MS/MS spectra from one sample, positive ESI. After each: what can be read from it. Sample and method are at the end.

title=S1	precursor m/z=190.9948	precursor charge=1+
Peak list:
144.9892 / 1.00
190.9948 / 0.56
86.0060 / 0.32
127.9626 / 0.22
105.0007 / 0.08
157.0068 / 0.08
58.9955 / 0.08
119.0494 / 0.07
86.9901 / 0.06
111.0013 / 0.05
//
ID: Formula only (level 4): C5H6N2O2S2, [M+H]+. Retention time: 2.0 min.
Annotated peaks: 58.9955 C2H3S+ | 86.0060 C3H4NS+ | 86.9901 C3H3OS+ | 105.0007 C3H5O2S+ | 111.0013 C4H3N2S+ | 127.9626 C4H2NS2+ | 144.9892 C4H5N2S2+ | 157.0068 C5H5N2O2S+ | 190.9948 precursor

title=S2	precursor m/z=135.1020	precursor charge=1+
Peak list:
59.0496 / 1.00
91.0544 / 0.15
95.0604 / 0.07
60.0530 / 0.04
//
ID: C6H15O3+; most likely C6H14O3 as [M+H]+. No structure assigned. Likely class: Organooxygen compounds. Retention time: 0.6 min.
Annotated peaks: 59.0496 C3H7O+

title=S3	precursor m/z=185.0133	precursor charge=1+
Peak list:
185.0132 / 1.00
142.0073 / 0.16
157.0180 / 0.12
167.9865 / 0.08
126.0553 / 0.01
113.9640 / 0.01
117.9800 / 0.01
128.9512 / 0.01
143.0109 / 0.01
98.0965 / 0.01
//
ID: C5H5N4O2S+; most likely C5H4N4O2S as [M+H]+. No structure assigned. Retention time: 0.4 min.
Possible structures for C5H4N4O2S [M+H]+ (probability): Thiouric acid, O=c1[nH]c(=S)c2[nH]c(=O)[nH]c2[nH]1 0.47 | 2-amino-4H-[1,3]thiazolo[4,5-d]pyrimidine-5,7-dione, Nc1nc2[nH]c(=O)[nH]c(=O)c2s1 0.11 | 2-sulfanylidene-7,9-dihydro-3H-purine-6,8-dione, O=c1[nH]c2[nH]c(=S)[nH]c(=O)c2[nH]1 0.07 | 8-sulfanylidene-7,9-dihydro-3H-purine-2,6-dione, O=c1[nH]c(=O)c2[nH]c(=S)[nH]c2[nH]1 0.05 | NC1=NC(=O)C2SC(=O)NC2=N1 0.04 | something else 0.26
Annotated peaks: 113.9640 C3NO2S+ | 142.0073 C4H4N3OS+ | 157.0180 C4H5N4OS+ | 185.0132 precursor

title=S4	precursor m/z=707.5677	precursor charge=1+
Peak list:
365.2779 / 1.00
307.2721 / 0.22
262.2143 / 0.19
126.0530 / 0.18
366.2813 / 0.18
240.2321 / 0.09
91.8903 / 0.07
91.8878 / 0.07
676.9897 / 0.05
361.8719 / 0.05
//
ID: Ion formula C38H76N4NaO6+; adduct and structure open. Likely class: Carboxylic acids and derivatives. Retention time: 4.2 min.
Annotated peaks: 126.0530 C4H9NNaO2+ | 240.2321 C15H30NO+ | 262.2143 C15H29NNaO+

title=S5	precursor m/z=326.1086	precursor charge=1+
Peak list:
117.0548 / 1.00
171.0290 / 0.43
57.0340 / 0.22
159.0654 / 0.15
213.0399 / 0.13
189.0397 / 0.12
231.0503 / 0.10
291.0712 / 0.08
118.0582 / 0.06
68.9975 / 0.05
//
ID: C11H20NO10+; most likely C11H16O10 as [M+NH4]+. No structure assigned. Retention time: 0.4 min.
Annotated peaks: 57.0340 C3H5O+ | 68.9975 C3HO2+ | 117.0548 C5H9O3+ | 159.0654 C7H11O4+ | 171.0290 C7H7O5+ | 189.0397 C7H9O6+ | 213.0399 C9H9O6+ | 231.0503 C9H11O7+ | 291.0712 C11H15O9+

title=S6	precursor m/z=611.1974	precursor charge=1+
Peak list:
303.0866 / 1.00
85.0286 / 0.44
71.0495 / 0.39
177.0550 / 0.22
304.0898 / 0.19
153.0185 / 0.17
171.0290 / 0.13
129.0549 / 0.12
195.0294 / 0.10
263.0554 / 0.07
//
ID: Putatively Hesperidin (C28H34O15, [M+H]+): c1c(OC2OC(COC3OC(C)C(O)C(O)C3O)C(O)C(O)C2O)cc2c(c1O)C(=O)CC(c1ccc(OC)c(O)c1)O2 Ambiguous: Neohesperidin (COc1ccc(C2CC(=O)c3c(O)cc(OC4OC(CO)C(O)C(O)C4OC4OC(C)C(O)C(O)C4O)cc3O2)cc1O) fits too. Belongs to Phenylpropanoids and polyketides > Flavonoids. Retention time: 3.0 min.
Annotated peaks: 71.0495 C4H7O+ | 85.0286 C4H5O2+ | 129.0549 C6H9O3+ | 153.0185 C7H5O4+ | 171.0290 C7H7O5+ | 177.0550 C10H9O3+ | 195.0294 C9H7O5+ | 263.0554 C13H11O6+ | 303.0866 C16H15O6+

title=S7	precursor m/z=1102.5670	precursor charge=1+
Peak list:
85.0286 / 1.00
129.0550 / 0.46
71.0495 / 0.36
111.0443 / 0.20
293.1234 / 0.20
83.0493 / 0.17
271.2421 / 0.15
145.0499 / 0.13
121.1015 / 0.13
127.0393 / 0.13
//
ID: Level 3: C50H84O25 | [M+NH4]+ | Capsianoside ii or isomer | C=CC(C)(CCC=C(C)CCC=C(C)CCC=C(C)COC1OC(C)C(O)C(OC2OC(COC3OC(C)C(O)C(O)C3O)C(O)C(O)C2O)C1O)OC1OC(CO)C(O)C(O)C1OC1OC(CO)C(O)C(O)C1O. Class: Prenol lipids. Retention time: 3.6 min.
Annotated peaks: 71.0495 C4H7O+ | 83.0493 C5H7O+ | 85.0286 C4H5O2+ | 111.0443 C6H7O2+ | 121.1015 C9H13+ | 127.0393 C6H7O3+ | 129.0550 C6H9O3+ | 145.0499 C6H9O4+ | 271.2421 C20H31+ | 293.1234 C12H21O8+

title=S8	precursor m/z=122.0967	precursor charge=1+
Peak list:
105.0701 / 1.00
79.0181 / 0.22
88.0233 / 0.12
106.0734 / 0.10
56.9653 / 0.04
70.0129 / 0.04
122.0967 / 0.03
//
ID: Ion formula C8H12N+; adduct and structure open. Likely class: Benzene and substituted derivatives. Retention time: 0.7 min.
Annotated peaks: 105.0701 C8H9+ | 122.0967 precursor

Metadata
Species: Homo sapiens
Acquired on: Q Exactive
Preparation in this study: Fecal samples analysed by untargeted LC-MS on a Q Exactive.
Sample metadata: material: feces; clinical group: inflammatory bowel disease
Title: IBD Stool Samples Metabolomics
MassIVE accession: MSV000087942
